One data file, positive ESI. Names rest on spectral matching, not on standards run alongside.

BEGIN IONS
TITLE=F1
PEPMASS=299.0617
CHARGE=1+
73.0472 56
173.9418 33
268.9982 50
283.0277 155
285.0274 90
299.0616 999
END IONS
Unknown. Retention time: 3.1 min.

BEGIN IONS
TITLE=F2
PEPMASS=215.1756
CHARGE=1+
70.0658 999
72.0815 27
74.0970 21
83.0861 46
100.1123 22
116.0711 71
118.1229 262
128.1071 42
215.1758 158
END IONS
C11H23N2O2+; most likely C11H22N2O2 as [M+H]+. No structure assigned. Likely class: Carboxylic acids and derivatives. Retention time: 1.4 min.
Assigned peaks: 70.0658 C4H8N+; 83.0861 C6H11+; 116.0711 C5H10NO2+; 118.1229 C6H16NO+; 128.1071 C7H14NO+; 215.1758 C11H23N2O2+ precursor
Ranked candidates for C11H22N2O2 [M+H]+: N-(1-hydroxy-4-methylpentan-2-yl)pyrrolidine-2-carboxamide, CC(C)CC(CO)NC(=O)C1CCCN1 (0.10); not listed (0.90)

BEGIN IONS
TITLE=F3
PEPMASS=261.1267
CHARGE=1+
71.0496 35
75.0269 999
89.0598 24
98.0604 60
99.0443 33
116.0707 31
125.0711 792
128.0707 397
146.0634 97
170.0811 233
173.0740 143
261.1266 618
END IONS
The ion is C11H21N2O3S+. Likely class: Carboxylic acids and derivatives. Retention time: 3.1 min.
Assigned peaks: 75.0269 C3H7S+; 98.0604 C5H8NO+; 125.0711 C6H9N2O+; 128.0707 C6H10NO2+; 146.0634 C6H12NOS+; 170.0811 C8H12NO3+; 173.0740 C7H13N2OS+; 261.1266 C11H21N2O3S+ precursor

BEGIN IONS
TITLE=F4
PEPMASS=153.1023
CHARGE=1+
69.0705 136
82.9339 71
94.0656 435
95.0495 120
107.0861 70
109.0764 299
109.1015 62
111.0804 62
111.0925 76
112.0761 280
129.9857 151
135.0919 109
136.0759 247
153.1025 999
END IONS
The ion is C8H13N2O+. Retention time: 1.8 min.
Assigned peaks: 69.0705 C5H9+; 94.0656 C6H8N+; 95.0495 C6H7O+; 109.0764 C6H9N2+; 111.0925 C6H11N2+; 112.0761 C6H10NO+; 135.0919 C8H11N2+; 136.0759 C8H10NO+; 153.1025 C8H13N2O+ precursor

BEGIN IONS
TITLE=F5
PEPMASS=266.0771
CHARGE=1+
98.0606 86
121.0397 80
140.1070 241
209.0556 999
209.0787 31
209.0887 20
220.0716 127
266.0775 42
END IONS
Level 4: C11H11N3O5 | [M+H]+. Retention time: 3.3 min.
Assigned peaks: 98.0606 C5H8NO+; 121.0397 C6H5N2O+; 209.0556 C9H9N2O4+; 220.0716 C10H10N3O3+; 266.0775 C11H12N3O5+ precursor

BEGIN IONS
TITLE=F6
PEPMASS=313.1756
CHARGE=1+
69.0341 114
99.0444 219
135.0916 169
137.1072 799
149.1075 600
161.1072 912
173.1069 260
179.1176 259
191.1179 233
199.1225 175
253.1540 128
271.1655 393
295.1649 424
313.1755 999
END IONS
C15H25N2O5+; most likely C15H24N2O5 as [M+H]+. No structure assigned. Likely class: Benzene and substituted derivatives. Retention time: 3.0 min.
Assigned peaks: 69.0341 C4H5O+; 99.0444 C5H7O2+; 135.0916 C8H11N2+; 137.1072 C8H13N2+; 149.1075 C9H13N2+; 161.1072 C10H13N2+; 179.1176 C10H15N2O+; 191.1179 C11H15N2O+; 199.1225 C13H15N2+; 271.1655 C13H23N2O4+; 313.1755 C15H25N2O5+ precursor
Ranked candidates for C15H24N2O5 [M+H]+: CC(=O)Nc1cc(C)c(C)cc1NCC(O)C(O)C(O)CO (in silico) (0.21); not listed (0.79)

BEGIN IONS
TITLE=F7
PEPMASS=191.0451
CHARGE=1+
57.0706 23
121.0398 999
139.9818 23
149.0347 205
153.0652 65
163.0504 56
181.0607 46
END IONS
The ion is C9H7N2O3+. Retention time: 3.0 min.
Assigned peaks: 121.0398 C6H5N2O+; 149.0347 C7H5N2O2+; 163.0504 C8H7N2O2+

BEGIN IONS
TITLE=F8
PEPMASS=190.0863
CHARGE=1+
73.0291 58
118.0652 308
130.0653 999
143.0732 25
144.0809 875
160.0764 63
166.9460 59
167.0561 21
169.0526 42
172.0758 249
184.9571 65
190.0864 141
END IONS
C11H12NO2+; most likely C11H11NO2 as [M+H]+. No structure assigned. Likely class: Indoles and derivatives. Retention time: 2.7 min.
Assigned peaks: 73.0291 C3H5O2+; 118.0652 C8H8N+; 130.0653 C9H8N+; 144.0809 C10H10N+; 160.0764 C10H10NO+; 172.0758 C11H10NO+; 190.0864 C11H12NO2+ precursor
Ranked candidates for C11H11NO2 [M+H]+: 2-hydroxy-3-(1H-indol-3-yl)propanal, O=CC(O)Cc1c[nH]c2ccccc12 (0.25); 2-hydroxy-3-(1H-indol-2-yl)propanal, O=CC(O)Cc1cc2ccccc2[nH]1 (0.05); not listed (0.70)

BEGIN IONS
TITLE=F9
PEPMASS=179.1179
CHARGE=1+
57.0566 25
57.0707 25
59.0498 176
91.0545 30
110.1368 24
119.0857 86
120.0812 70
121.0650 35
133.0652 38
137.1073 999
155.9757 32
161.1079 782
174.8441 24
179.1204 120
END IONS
The ion is C10H15N2O+. Likely class: Benzene and substituted derivatives. Retention time: 3.1 min.
Assigned peaks: 59.0498 C3H7O+; 119.0857 C9H11+; 120.0812 C8H10N+; 137.1073 C8H13N2+; 161.1079 C10H13N2+; 179.1204 C10H15N2O+ precursor

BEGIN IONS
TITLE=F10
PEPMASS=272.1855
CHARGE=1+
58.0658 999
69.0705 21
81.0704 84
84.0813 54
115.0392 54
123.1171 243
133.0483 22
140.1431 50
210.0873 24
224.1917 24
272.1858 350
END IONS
C14H26NO4+; most likely C14H25NO4 as [M+H]+. No structure assigned. Likely class: Fatty Acyls. Retention time: 3.0 min.
Assigned peaks: 58.0658 C3H8N+; 81.0704 C6H9+; 84.0813 C5H10N+; 115.0392 C5H7O3+; 123.1171 C9H15+; 140.1431 C9H18N+; 272.1858 C14H26NO4+ precursor
Ranked candidates for C14H25NO4 [M+H]+: COC(=O)CCC(=O)OC1CC(C)(C)NC(C)(C)C1 (0.25); CC1(C)CC(OC(=O)CCCC(=O)O)CC(C)(C)N1 (0.23); CC(CC(=O)OC1CC(C)(C)NC(C)(C)C1)C(=O)O (0.04); not listed (0.48)

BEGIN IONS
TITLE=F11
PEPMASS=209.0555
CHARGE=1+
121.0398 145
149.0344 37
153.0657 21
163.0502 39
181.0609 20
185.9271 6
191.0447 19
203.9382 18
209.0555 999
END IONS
The ion is C9H9N2O4+. Retention time: 3.0 min.
Assigned peaks: 121.0398 C6H5N2O+; 149.0344 C7H5N2O2+; 153.0657 C7H9N2O2+; 163.0502 C8H7N2O2+; 181.0609 C8H9N2O3+; 191.0447 C9H7N2O3+; 209.0555 C9H9N2O4+ precursor

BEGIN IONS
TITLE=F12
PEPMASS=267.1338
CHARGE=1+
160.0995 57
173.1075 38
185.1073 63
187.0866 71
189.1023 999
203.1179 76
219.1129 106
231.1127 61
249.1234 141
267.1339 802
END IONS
C13H19N2O4+; most likely C13H18N2O4 as [M+H]+. No structure assigned. Retention time: 2.4 min.
Assigned peaks: 185.1073 C12H13N2+; 187.0866 C11H11N2O+; 189.1023 C11H13N2O+; 203.1179 C12H15N2O+; 219.1129 C12H15N2O2+; 231.1127 C13H15N2O2+; 249.1234 C13H17N2O3+; 267.1339 C13H19N2O4+ precursor
Ranked candidates for C13H18N2O4 [M+H]+: Cc1cc2nc(C(O)C(O)C(O)CO)[nH]c2cc1C (in silico) (0.20); not listed (0.80)

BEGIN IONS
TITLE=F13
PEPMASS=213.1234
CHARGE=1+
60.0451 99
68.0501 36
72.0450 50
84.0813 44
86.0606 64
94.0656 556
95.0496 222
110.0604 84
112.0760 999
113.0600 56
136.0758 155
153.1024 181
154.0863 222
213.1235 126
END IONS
The ion is C10H17N2O3+. Retention time: 1.8 min.
Assigned peaks: 60.0451 C2H6NO+; 72.0450 C3H6NO+; 84.0813 C5H10N+; 86.0606 C4H8NO+; 94.0656 C6H8N+; 95.0496 C6H7O+; 110.0604 C6H8NO+; 112.0760 C6H10NO+; 113.0600 C6H9O2+; 136.0758 C8H10NO+; 153.1024 C8H13N2O+; 154.0863 C8H12NO2+; 213.1235 C10H17N2O3+ precursor

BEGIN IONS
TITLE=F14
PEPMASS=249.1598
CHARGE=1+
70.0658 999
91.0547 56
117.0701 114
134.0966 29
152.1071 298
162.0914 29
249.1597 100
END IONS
C14H21N2O2+; most likely C14H20N2O2 as [M+H]+. No structure assigned. Likely class: Carboxylic acids and derivatives. Retention time: 1.9 min.
Assigned peaks: 70.0658 C4H8N+; 91.0547 C7H7+; 117.0701 C9H9+; 152.1071 C9H14NO+; 249.1597 C14H21N2O2+ precursor
Ranked candidates for C14H20N2O2 [M+H]+: O=C(NC(CO)Cc1ccccc1)C1CCCN1 (0.38); N-(2-hydroxy-3-phenylpropyl)pyrrolidine-2-carboxamide, O=C(NCC(O)Cc1ccccc1)C1CCCN1 (0.07); not listed (0.55)

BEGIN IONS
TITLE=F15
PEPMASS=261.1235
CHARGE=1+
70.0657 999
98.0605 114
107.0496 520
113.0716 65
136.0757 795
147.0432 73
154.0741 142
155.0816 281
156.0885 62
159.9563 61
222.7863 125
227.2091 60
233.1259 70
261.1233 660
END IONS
Putatively cyclo(tyrosyl-prolyl) (C14H16N2O3, [M+H]+): O=C1C(Cc2ccc(O)cc2)N=C(O)C2CCCN12. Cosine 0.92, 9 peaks. Retention time: 3.3 min.
Assigned peaks: 70.0657 C4H8N+ pyrrolinium (proline/pyrrolidine immonium); 98.0605 C5H8NO+; 107.0496 C7H7O+ hydroxybenzyl; 113.0716 C5H9N2O+; 136.0757 C8H10NO+ tyrosine immonium; 154.0741 C7H10N2O2+•; 155.0816 C7H11N2O2+ from *C1N=C(O)C2CCCN2C1=O; 261.1233 C14H17N2O3+ precursor

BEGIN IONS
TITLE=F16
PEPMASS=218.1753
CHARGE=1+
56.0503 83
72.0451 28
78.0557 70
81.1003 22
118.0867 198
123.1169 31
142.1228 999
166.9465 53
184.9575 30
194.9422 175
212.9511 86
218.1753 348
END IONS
The ion is C11H24NO3+. Retention time: 1.3 min.
Assigned peaks: 56.0503 C3H6N+; 78.0557 C2H8NO2+; 118.0867 C5H12NO2+; 142.1228 C8H16NO+; 218.1753 C11H24NO3+ precursor

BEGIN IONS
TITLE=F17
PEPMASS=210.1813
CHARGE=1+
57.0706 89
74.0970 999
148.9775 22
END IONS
No confident match or formula. Retention time: 1.5 min.

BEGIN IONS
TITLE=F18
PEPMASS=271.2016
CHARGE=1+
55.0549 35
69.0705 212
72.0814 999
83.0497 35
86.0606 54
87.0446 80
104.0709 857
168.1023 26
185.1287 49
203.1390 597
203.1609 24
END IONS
Ion formula probably C14H27N2O3+. Likely class: Carboxylic acids and derivatives. Retention time: 1.6 min.
Assigned peaks: 69.0705 C5H9+; 72.0814 C4H10N+; 86.0606 C4H8NO+; 87.0446 C4H7O2+; 104.0709 C4H10NO2+; 185.1287 C9H17N2O2+; 203.1390 C9H19N2O3+

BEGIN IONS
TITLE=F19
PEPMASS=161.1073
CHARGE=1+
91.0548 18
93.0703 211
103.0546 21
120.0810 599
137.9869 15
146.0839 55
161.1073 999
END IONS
The ion is C10H13N2+. Retention time: 2.4 min.
Assigned peaks: 93.0703 C7H9+; 120.0810 C8H10N+; 161.1073 C10H13N2+ precursor

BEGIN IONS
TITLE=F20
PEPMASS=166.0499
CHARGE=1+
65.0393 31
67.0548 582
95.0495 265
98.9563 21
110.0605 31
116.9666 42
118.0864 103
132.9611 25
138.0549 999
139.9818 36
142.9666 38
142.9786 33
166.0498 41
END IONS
The ion is C8H8NO3+. Retention time: 3.4 min.
Assigned peaks: 67.0548 C5H7+; 95.0495 C6H7O+; 138.0549 C7H8NO2+; 166.0498 C8H8NO3+ precursor

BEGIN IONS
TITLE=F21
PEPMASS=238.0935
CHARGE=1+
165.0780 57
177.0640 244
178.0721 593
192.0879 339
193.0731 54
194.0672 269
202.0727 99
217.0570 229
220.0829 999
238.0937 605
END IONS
Level 2: Biopterin | C9H11N5O3 | [M+H]+ | n1c(N)[nH]c2ncc(C(O)C(C)O)nc2c1=O. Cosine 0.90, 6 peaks. Retention time: 1.7 min.
Assigned peaks: 177.0640 C7H7N5O+•; 178.0721 C7H8N5O+; 192.0879 C8H10N5O+; 194.0672 C7H8N5O2+; 202.0727 C9H8N5O+; 220.0829 C9H10N5O2+; 238.0937 C9H12N5O3+ precursor

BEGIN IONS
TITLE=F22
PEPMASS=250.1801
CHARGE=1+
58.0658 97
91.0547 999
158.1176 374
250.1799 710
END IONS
C15H24NO2+; most likely C15H24NO2 as [M]+. No structure assigned. Likely class: Benzene and substituted derivatives. Retention time: 3.3 min.
Assigned peaks: 58.0658 C3H8N+; 91.0547 C7H7+; 158.1176 C8H16NO2+; 250.1799 C15H24NO2+ precursor
Ranked candidates for C15H24NO2 [M]+: C[N+](C)(CCCCCC(=O)O)Cc1ccccc1 (in silico) (0.23); not listed (0.77)

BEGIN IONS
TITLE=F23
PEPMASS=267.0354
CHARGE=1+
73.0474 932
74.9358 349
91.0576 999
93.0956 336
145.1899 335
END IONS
Unknown. Retention time: 1.8 min.

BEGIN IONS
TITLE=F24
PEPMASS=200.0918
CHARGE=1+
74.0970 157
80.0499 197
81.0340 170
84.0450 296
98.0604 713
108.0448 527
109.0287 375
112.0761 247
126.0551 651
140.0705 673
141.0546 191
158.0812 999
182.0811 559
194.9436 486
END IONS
The ion is C9H14NO4+. Retention time: 1.5 min.
Assigned peaks: 80.0499 C5H6N+; 81.0340 C5H5O+; 84.0450 C4H6NO+; 98.0604 C5H8NO+; 108.0448 C6H6NO+; 109.0287 C6H5O2+; 112.0761 C6H10NO+; 126.0551 C6H8NO2+; 140.0705 C7H10NO2+; 141.0546 C7H9O3+; 158.0812 C7H12NO3+; 182.0811 C9H12NO3+

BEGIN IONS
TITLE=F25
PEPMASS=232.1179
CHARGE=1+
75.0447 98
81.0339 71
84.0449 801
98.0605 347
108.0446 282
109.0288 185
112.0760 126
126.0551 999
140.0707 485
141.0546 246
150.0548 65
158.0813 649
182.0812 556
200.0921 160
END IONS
The ion is C10H18NO5+. Retention time: 1.6 min.
Assigned peaks: 75.0447 C3H7O2+; 81.0339 C5H5O+; 84.0449 C4H6NO+; 98.0605 C5H8NO+; 108.0446 C6H6NO+; 109.0288 C6H5O2+; 112.0760 C6H10NO+; 126.0551 C6H8NO2+; 140.0707 C7H10NO2+; 141.0546 C7H9O3+; 150.0548 C8H8NO2+; 158.0813 C7H12NO3+; 182.0812 C9H12NO3+; 200.0921 C9H14NO4+

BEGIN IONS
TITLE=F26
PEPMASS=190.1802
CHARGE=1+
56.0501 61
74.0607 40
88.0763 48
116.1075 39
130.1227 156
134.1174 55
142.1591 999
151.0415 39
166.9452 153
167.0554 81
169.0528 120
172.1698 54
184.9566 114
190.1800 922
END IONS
The ion is C10H24NO2+. Likely class: Organonitrogen compounds. Retention time: 3.4 min.
Assigned peaks: 56.0501 C3H6N+; 74.0607 C3H8NO+; 88.0763 C4H10NO+; 130.1227 C7H16NO+; 134.1174 C6H16NO2+; 142.1591 C9H20N+; 172.1698 C10H22NO+; 190.1800 C10H24NO2+ precursor

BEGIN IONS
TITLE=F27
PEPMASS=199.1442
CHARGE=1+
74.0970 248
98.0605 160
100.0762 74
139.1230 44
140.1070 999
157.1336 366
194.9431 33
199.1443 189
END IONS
The ion is C10H19N2O2+. Retention time: 2.7 min.
Assigned peaks: 74.0970 C4H12N+; 98.0605 C5H8NO+; 100.0762 C5H10NO+; 139.1230 C8H15N2+; 140.1070 C8H14NO+; 157.1336 C8H17N2O+; 199.1443 C10H19N2O2+ precursor

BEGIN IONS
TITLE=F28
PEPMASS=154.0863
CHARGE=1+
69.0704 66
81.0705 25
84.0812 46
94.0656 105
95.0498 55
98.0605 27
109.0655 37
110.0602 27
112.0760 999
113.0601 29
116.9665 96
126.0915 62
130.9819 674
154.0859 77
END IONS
The ion is C8H12NO2+. Retention time: 1.8 min.
Assigned peaks: 69.0704 C5H9+; 84.0812 C5H10N+; 94.0656 C6H8N+; 95.0498 C6H7O+; 112.0760 C6H10NO+; 126.0915 C7H12NO+; 154.0859 C8H12NO2+ precursor

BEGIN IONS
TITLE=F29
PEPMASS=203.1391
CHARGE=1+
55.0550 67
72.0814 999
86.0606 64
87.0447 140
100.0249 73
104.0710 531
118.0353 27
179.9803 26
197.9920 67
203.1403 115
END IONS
C9H19N2O3+; most likely C9H18N2O3 as [M+H]+. No structure assigned. Retention time: 1.6 min.
Assigned peaks: 55.0550 C4H7+; 72.0814 C4H10N+; 86.0606 C4H8NO+; 87.0447 C4H7O2+; 104.0710 C4H10NO2+; 203.1403 C9H19N2O3+ precursor
Ranked candidates for C9H18N2O3 [M+H]+: 4-[[(2S)-2-amino-3-methylbutanoyl]amino]butanoic acid, CC(C)C(N)C(=O)NCCCC(=O)O (in silico) (0.13); not listed (0.87)

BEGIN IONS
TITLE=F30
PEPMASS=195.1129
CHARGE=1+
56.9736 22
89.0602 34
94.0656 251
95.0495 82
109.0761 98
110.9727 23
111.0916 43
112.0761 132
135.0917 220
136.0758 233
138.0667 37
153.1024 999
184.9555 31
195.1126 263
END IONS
The ion is C10H15N2O2+. Retention time: 1.7 min.
Assigned peaks: 94.0656 C6H8N+; 95.0495 C6H7O+; 109.0761 C6H9N2+; 111.0916 C6H11N2+; 112.0761 C6H10NO+; 135.0917 C8H11N2+; 136.0758 C8H10NO+; 153.1024 C8H13N2O+; 195.1126 C10H15N2O2+ precursor

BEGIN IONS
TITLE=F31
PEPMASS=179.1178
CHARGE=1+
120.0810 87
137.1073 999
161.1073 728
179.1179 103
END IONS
The ion is C10H15N2O+. Retention time: 2.3 min.
Assigned peaks: 120.0810 C8H10N+; 137.1073 C8H13N2+; 161.1073 C10H13N2+; 179.1179 C10H15N2O+ precursor

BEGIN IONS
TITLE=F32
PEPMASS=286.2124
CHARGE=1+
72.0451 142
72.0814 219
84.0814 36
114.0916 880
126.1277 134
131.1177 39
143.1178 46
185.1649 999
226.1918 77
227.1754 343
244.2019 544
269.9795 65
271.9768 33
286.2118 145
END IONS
C14H28N3O3+; most likely C14H27N3O3 as [M+H]+. No structure assigned. Retention time: 3.4 min.
Assigned peaks: 72.0451 C3H6NO+; 72.0814 C4H10N+; 114.0916 C6H12NO+; 126.1277 C8H16N+; 143.1178 C7H15N2O+; 185.1649 C10H21N2O+; 226.1918 C12H24N3O+; 227.1754 C12H23N2O2+; 244.2019 C12H26N3O2+; 286.2118 C14H28N3O3+ precursor
Ranked candidates for C14H27N3O3 [M+H]+: CC(=O)NCCCCN(CCCCNC(C)=O)C(C)=O (in silico) (0.11); 6-acetamido-N-(4-acetamidobutyl)hexanamide, CC(=O)NCCCCCC(=O)NCCCCNC(C)=O (0.06); CC(=O)NCCCCNCCCCN(C(C)=O)C(C)=O (in silico) (0.05); not listed (0.78)

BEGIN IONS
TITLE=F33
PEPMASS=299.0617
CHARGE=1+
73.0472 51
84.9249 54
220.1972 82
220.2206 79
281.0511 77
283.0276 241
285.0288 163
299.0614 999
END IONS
Unassigned. Retention time: 2.7 min.

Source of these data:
Organism or sample type: Desmonostoc sp. PCC 7906
Mass spectrometer: Q Exactive HF
Study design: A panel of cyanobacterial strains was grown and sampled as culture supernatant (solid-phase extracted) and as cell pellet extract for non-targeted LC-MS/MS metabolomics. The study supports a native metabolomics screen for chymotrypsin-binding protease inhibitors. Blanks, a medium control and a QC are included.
Material: culture supernatant (SPE)
Method: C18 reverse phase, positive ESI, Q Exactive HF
Extract: solid-phase extraction of supernatant
Title: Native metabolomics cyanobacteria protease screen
